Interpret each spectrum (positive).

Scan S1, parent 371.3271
57.0704 4
69.0702 3
81.0701 5 C6H9+
90.9767 6
91.0543 3
93.0699 12 C7H9+
95.0855 5 C7H11+
105.0700 3
107.0858 4 C8H11+
111.0807 3
119.0858 4
121.1014 3
125.0964 3
133.1016 4 C10H13+
135.0443 9 C8H7O2+
145.1014 9 C11H13+
147.1171 20 C11H15+
148.1204 3
159.1169 3
165.1277 3
199.1485 4
212.2378 4
213.1639 3
268.2635 100 C17H34NO+
269.2669 23
307.2421 3
325.2527 15
326.2558 5
Assignment: Ion formula C21H43N2O3+; adduct and structure open. Retention time: 285 s.

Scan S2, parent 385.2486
69.0701 3
83.0855 1
84.0809 5 C5H10N+
85.0888 2
86.0966 6 C5H12N+
87.0442 3
90.9766 1
91.8886 3
93.0700 1
95.0855 2
112.0759 38 C6H10NO+
113.0792 3
131.0495 16 C9H7O+
133.0650 9 C9H9O+
138.0917 5 C8H12NO+
161.0598 18 C10H9O2+
164.1073 3
179.1308 26 C11H17NO+•
180.1341 4
227.1058 2
237.0917 2
255.1021 2
317.2061 5
318.2101 2
340.1909 100 C21H26NO3+ (C2H7N lost)
341.1943 22
342.1969 2
365.2581 1
Assignment: Ion C23H33N2O3+, likely [M+H]+ of C23H32N2O3; structure open. Class: Benzodioxoles. Retention time: 325 s.

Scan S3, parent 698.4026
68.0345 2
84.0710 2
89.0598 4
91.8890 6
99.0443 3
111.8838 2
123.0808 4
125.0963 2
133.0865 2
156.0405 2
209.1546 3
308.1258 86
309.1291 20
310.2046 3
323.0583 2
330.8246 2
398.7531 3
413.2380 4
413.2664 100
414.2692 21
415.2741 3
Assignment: No confident match or formula. Retention time: 282 s.

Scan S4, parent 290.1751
71.0858 4 C5H11+
86.0965 1 C5H12N+
88.1121 5 C5H14N+
98.0600 1
100.1121 2 C6H14N+
117.0701 2 C9H9+
131.0495 1
135.0444 100 C8H7O2+
136.0478 9
145.0652 2 C10H9O+
161.0597 5 C10H9O2+
166.0864 1
175.0756 2 C11H11O2+
203.0707 7 C12H11O3+ (C5H13N lost)
290.1751 62 C17H24NO3+ (precursor)
Assignment: Level 3: related to the [M+H]+ ion of 4,5-Dihydropiperlonguminine, CC(C)CNC(=O)C=CCCc1ccc2c(c1)OCO2, with +CH2 (+14.0157 Da). Ion C17H24NO3+, neutral C17H23NO3. Most simply one more CH2 (methylated form or homolog), position undetermined. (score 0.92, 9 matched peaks). Retention time: 285 s.

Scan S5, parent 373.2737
81.0701 19 C6H9+
89.1074 15
90.9767 11
95.0856 15 C7H11+
107.0858 13 C8H11+
109.1013 20 C8H13+
118.0501 10
119.0858 10 C9H11+
133.1015 9 C10H13+
135.0445 10 C8H7O2+
145.1015 48 C11H13+
147.0443 100 C9H7O2+
147.1169 10 C11H15+
149.0599 51 C9H9O2+
149.1328 15 C11H17+
159.1168 10 C12H15+
161.1327 10 C12H17+
199.1483 13 C15H19+
213.1639 11 C16H21+
241.1438 9
268.2632 17
269.2670 77
270.2702 15
309.2577 69 C23H33+ (CH2O2 + H2O lost)
310.2612 19
319.2426 9 C24H31+ (3 H2O lost)
337.2531 10 C24H33O+ (2 H2O lost)
355.2631 28 C24H35O2+ (H2O lost)
Assignment: Ion formula C24H37O3+; adduct and structure open. Class: Steroids and steroid derivatives. Retention time: 283 s.
Structure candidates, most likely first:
- CC(CCC(=O)O)C1CCC2C3CCC4CC=CCC4(C)C3CC(=O)C12C as [M+H]+ (in silico): 0.06
- 12-Ketolithocholic acid, CC(CCC(=O)O)C1CCC2C3CCC4CC(O)CCC4(C)C3CC(=O)C12C as [M+H-H2O]+: 0.04
- something else: 0.90

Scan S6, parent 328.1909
55.0547 5 C4H7+
67.0545 6 C5H7+
70.0654 13 C4H8N+
72.0810 92 C4H10N+
81.0700 4 C6H9+
84.0809 6 C5H10N+
89.0597 5
95.0856 6 C7H11+
98.0601 48 C5H8NO+
98.9842 17
109.1014 8 C8H13+
131.0494 16 C9H7O+
135.0443 100 C8H7O2+
136.0478 10
139.1120 5 C9H15O+
140.1072 5 C8H14NO+
154.1228 11 C9H16NO+
161.0597 27 C10H9O2+
175.0755 6 C11H11O2+
199.1123 8 C14H15O+
206.1542 9 C13H20NO+
215.1065 9 C14H15O2+
229.1223 26 C15H17O2+ (C5H9NO lost)
230.1256 8
257.1174 5 C16H17O3+ (C4H9N lost)
277.2161 5
295.2275 6
328.1907 36 C20H26NO3+ (precursor)
Assignment: Ion formula C20H26NO3+; adduct and structure open. Class: Benzodioxoles. Retention time: 310 s.

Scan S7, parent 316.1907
57.0704 3
67.0546 2
69.0702 7
81.0701 2 C6H9+
84.0809 7 C5H10N+
86.0965 99 C5H12N+
87.0998 6
97.1013 2
98.0964 2 C6H12N+
105.0336 9
106.0369 2
112.0758 22 C6H10NO+
135.0443 100 C8H7O2+
136.0477 8
149.0599 40
150.0632 14
154.1228 2
159.0803 2
168.1384 5
183.0807 4
187.0756 5 C12H11O2+
189.0914 2 C12H13O2+
194.1544 12 C12H20NO+
201.0914 3
213.0912 13 C14H13O2+
214.0943 2
231.1015 11 C14H15O3+ (C5H11N lost)
316.1907 59 C19H26NO3+ (precursor)
Assignment: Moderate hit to piperettine, O=C(CCCCC=Cc1ccc2c(c1)OCO2)N1CCCCC1; C19H25NO3 as [M+H]+. The formula is firmer than the structure. Class: Organoheterocyclic compounds > Benzodioxoles. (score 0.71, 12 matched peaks). Retention time: 309 s.

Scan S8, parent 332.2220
57.0704 11 C4H9+
69.0702 4
72.0811 3
74.0967 49 C4H12N+
75.1000 2
86.0965 6 C5H12N+
95.0855 1
111.1169 1
133.0653 1
135.0443 100 C8H7O2+
136.0478 9
145.0651 2
149.0599 6 C9H9O2+
156.1383 1
161.0597 1
163.0753 1
175.0756 2
177.0913 2
210.1855 7 C13H24NO+
211.1122 2
211.1887 1
241.1224 4
259.1333 1
332.2221 14 C20H30NO3+ (precursor)
Assignment: Ion formula C20H30NO3+; adduct and structure open. Class: Benzodioxoles. Retention time: 325 s.

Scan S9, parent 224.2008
55.0547 2 C4H7+
57.0704 12 C4H9+
67.0546 3 C5H7+
69.0702 11 C5H9+
74.0967 2 C4H12N+ from *NCC(C)C
79.0544 2 C6H7+
81.0336 5 C5H5O+
81.0700 6 C6H9+
83.0493 2 C5H7O+
83.0856 4 C6H11+
84.0445 1 C4H6NO+
91.0543 1
93.0699 2 C7H9+
95.0491 6 C6H7O+
98.0601 2 C5H8NO+
100.1121 1
105.0700 1
107.0857 2
109.0649 2 C7H9O+
109.1013 4 C8H13+
112.0758 1
123.1170 3 C9H15+ from *C=CC=CCCCCC
133.1014 2
151.1119 7 C10H15O+ from *C(=O)C=CC=CCCCCC
154.1228 1 C9H16NO+ from *C=CC=CC(=O)NCC(C)C
168.1384 8 C10H18NO+ (C4H8 lost)
169.1418 1
224.2009 100 C14H26NO+ (precursor)
Assignment: Level 2: Pellitorine | C14H25NO | [M+H]+ | CCCCCC=CC=CC(=O)NCC(C)C Stereochemistry is not determined. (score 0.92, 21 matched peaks). Retention time: 314 s.

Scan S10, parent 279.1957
57.0704 17 C4H9+
67.0546 46 C5H7+
69.0702 69 C5H9+
71.0859 19
81.0700 75 C6H9+
83.0857 21 C6H11+
93.0699 34 C7H9+
95.0855 100 C7H11+
97.0649 16 C6H9O+
97.1012 18 C7H13+
105.0700 18 C8H9+
107.0856 46 C8H11+
109.1014 58 C8H13+
111.1170 39 C8H15+
113.0598 18 C6H9O2+
121.1014 68 C9H13+
123.1170 30 C9H15+
125.0600 41 C7H9O2+
133.1013 18 C10H13+
135.1170 44 C10H15+
139.1121 24 C9H15O+
147.1171 22 C11H15+
149.0599 20 C9H9O2+
149.1325 23 C11H17+
165.0912 18 C10H13O2+
173.1327 17
261.2212 16
279.1953 21 C17H27O3+ (precursor)
Assignment: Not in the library, but it fragments like b-Caryophyllene oxide (C=C1CCC2OC2(C)CCC2C1CC2(C)C) offset by +58.0055 = +C2H2O2. Formula C17H26O3, [M+H]+. The scaffold is a hypothesis. Retention time: 276 s.

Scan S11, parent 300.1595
57.0704 31 C4H9+
69.0702 4 C5H9+
74.0968 4 C4H12N+
79.0544 7 C6H7+
81.0700 8 C6H9+
89.0597 18
95.0856 4 C7H11+
103.0543 4
131.0495 30 C9H7O+
133.0863 8
135.0444 21 C8H7O2+
141.0702 17 C11H9+
143.0858 4
161.0597 21 C10H9O2+
169.0649 44 C12H9O+
170.0682 6
171.0807 6 C12H11O+
187.0760 4
197.0602 32 C13H9O2+
198.0633 5
199.0759 29 C13H11O2+
200.0789 5
201.0915 24 C13H13O2+ (C5H9NO lost)
202.0950 4
227.0703 100 C14H11O3+ (C4H11N lost)
228.0737 18
283.1750 6
300.1594 8 C18H22NO3+ (precursor)
Assignment: Ion formula C18H22NO3+; adduct and structure open. Retention time: 293 s.

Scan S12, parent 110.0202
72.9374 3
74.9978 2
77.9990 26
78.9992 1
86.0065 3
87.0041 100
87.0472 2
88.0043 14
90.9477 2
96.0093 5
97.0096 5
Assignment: Unassigned. Retention time: 316 s.

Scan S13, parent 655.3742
57.0704 6 C4H9+
67.0545 1
68.0624 4
74.0967 2
79.0544 3
103.0543 5 C8H7+
107.0856 8 C8H11+
131.0495 58 C9H7O+
132.0527 5
133.0651 1
135.0443 7 C8H7O2+
149.0598 2
152.1071 1
161.0597 57 C10H9O2+
162.0631 6
167.1306 14
168.1339 1
173.0600 1
187.0758 5 C12H11O2+
197.0964 2
199.1121 1
213.0910 1
227.1067 9 C15H15O2+
228.1099 2
229.1224 7 C15H17O2+
255.1017 6 C16H15O3+
328.1907 100 C20H26NO3+
329.1940 19
Assignment: Ion formula C40H51N2O6+; adduct and structure open. Retention time: 314 s.

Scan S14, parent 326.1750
55.0547 4 C4H7+
70.0655 8 C4H8N+
71.0732 3
72.0811 11 C4H10N+
84.0809 1
98.0601 100 C5H8NO+
99.0634 6
103.0543 5 C8H7+
124.0760 5 C7H10NO+
131.0495 51 C9H7O+
132.0528 5
135.0443 4
136.0760 2
137.0839 4
150.0915 8 C9H12NO+
161.0597 30 C10H9O2+
162.0630 3
164.1073 1
165.1150 66 C10H15NO+•
166.1182 7
187.0757 1
197.0967 2
204.1386 2
227.1067 7 C15H15O2+ (C5H9NO lost)
228.1104 1
255.1016 4
326.1751 56 C20H24NO3+ (precursor)
Assignment: Ion formula C20H24NO3+; adduct and structure open. Class: Benzodioxoles. Retention time: 304 s.

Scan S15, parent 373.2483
57.0704 7 C4H9+
67.0545 2
68.0624 6
74.0967 3
79.0544 4
90.9767 2
103.0543 7 C8H7+
107.0856 10 C8H11+
131.0495 85 C9H7O+
132.0528 8
135.0443 8 C8H7O2+
149.0599 3
152.1070 2
161.0597 76 C10H9O2+
162.0630 9
167.1306 20
168.1337 2
187.0757 5 C12H11O2+
197.0966 2
199.1120 2
206.1544 2
227.1067 10 C15H15O2+
228.1100 2
229.1223 8 C15H17O2+
255.1016 8
328.1907 100 C20H26NO3+ (C2H7N lost)
329.1941 25
330.1969 2
Assignment: Ion C22H33N2O3+, likely [M+H]+ of C22H32N2O3; structure open. Class: Benzodioxoles. Retention time: 314 s.

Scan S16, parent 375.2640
57.0703 6 C4H9+
67.0546 4 C5H7+
70.0654 10 C4H8N+
72.0810 45 C4H10N+
73.0844 3
74.0967 18 C4H12N+
79.0543 2
81.0700 3
84.0808 4 C5H10N+
86.0965 5 C5H12N+
98.0601 7 C5H8NO+
107.0857 3
109.1013 6 C8H13+
123.0442 14 C7H7O2+
131.0496 2
133.0651 2
135.0443 94 C8H7O2+
136.0477 9
149.0598 4 C9H9O2+
161.0596 10 C10H9O2+
163.0753 4
199.1122 9 C14H15O+
208.1698 10 C13H22NO+
229.1223 64 C15H17O2+
230.1256 11
301.1801 3
330.2063 100 C20H28NO3+ (C2H7N lost)
331.2097 26
Assignment: Ion formula C22H35N2O3+; adduct and structure open. Class: Benzodioxoles. Retention time: 320 s.

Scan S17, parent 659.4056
57.0704 6 C4H9+
68.9023 4
70.0656 7 C4H8N+
72.0810 22 C4H10N+
73.0287 5 C3H5O2+
89.0598 21
98.0602 7 C5H8NO+
113.1493 4
113.8404 4
115.9043 4
133.0866 10
135.0444 52 C8H7O2+
135.8708 4
146.1483 5
208.1691 5 C13H22NO+
229.1225 29 C15H17O2+
330.2066 100 C20H28NO3+
331.1888 22
331.2106 19
447.9319 5
593.0173 5
Assignment: Ion formula C40H55N2O6+; adduct and structure open. Class: Benzodioxoles. Retention time: 321 s.

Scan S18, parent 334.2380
67.0546 15 C5H7+
69.0701 10 C5H9+
71.0858 33 C5H11+
79.0545 9 C6H7+
81.0336 10 C5H5O+
81.0700 23 C6H9+
83.0858 13 C6H11+
86.0964 46
93.0699 11 C7H9+
95.0855 23 C7H11+
97.0649 13 C6H9O+
99.0805 28 C6H11O+
109.0650 9 C7H9O+
109.1014 19 C8H13+
119.0858 11 C9H11+
121.1014 14 C9H13+
125.0964 10 C8H13O+
133.1014 9 C10H13+
135.0443 60 C8H7O2+
135.0806 12 C9H11O+
135.1171 11 C10H15+
137.0601 13 C8H9O2+
139.1122 10 C9H15O+
280.2350 15
290.1750 100 C17H24NO3+ (C3H8 lost)
291.1788 18
317.2099 10
334.2374 68 C20H32NO3+ (precursor)
Assignment: Ion formula C20H32NO3+; adduct and structure open. Retention time: 286 s.

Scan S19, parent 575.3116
86.0965 8 C5H12N+
112.0758 1
135.0443 17 C8H7O2+
136.0478 2
138.0916 2
161.0596 2
288.1594 100 C17H22NO3+
289.1628 19
290.1653 1
Assignment: Ion formula C34H43N2O6+; adduct and structure open. Retention time: 273 s.

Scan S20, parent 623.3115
75.9089 6
84.0810 8 C5H10N+
99.0441 7 C5H7O2+
112.0759 32 C6H10NO+
131.0859 7 C10H11+
141.0700 7 C11H9+
169.0650 14 C12H9O+
197.0601 13 C13H9O2+
199.0759 11 C13H11O2+
227.0703 88 C14H11O3+
228.0737 9
255.0872 8 C12H15O6+
256.9812 7
269.1967 6
311.1266 17
312.1592 100 C19H22NO3+
313.1622 19
321.3312 7
337.1048 83
431.3439 7
584.6701 7
Assignment: Ion formula C38H43N2O6+; adduct and structure open. Class: Benzodioxoles. Retention time: 302 s.

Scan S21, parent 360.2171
69.0702 1
74.0967 100 C4H12N+
75.1000 3
81.0700 2
84.0809 2
86.0965 31 C5H12N+
93.0700 2
95.0855 5 C7H11+
99.0805 1
107.0858 2
109.1014 1
112.0759 2
121.1015 1
125.0964 2
131.0495 4
135.0443 8 C8H7O2+
135.0807 1
137.0964 2
153.0913 2
155.1069 2
161.0597 4 C10H9O2+
189.1125 2
197.0084 3
288.1595 20 C17H22NO3+ (C4H8O lost)
289.1625 2
325.2008 1
342.2064 2
360.2173 10 C21H30NO4+ (precursor)
Assignment: Ion formula C21H30NO4+; adduct and structure open. Retention time: 273 s.

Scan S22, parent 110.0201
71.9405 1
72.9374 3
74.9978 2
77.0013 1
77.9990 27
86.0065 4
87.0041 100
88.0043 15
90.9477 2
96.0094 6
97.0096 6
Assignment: Unknown. Retention time: 303 s.

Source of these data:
Organism or sample type: Homo sapiens
Acquired on: Q Exactive
Study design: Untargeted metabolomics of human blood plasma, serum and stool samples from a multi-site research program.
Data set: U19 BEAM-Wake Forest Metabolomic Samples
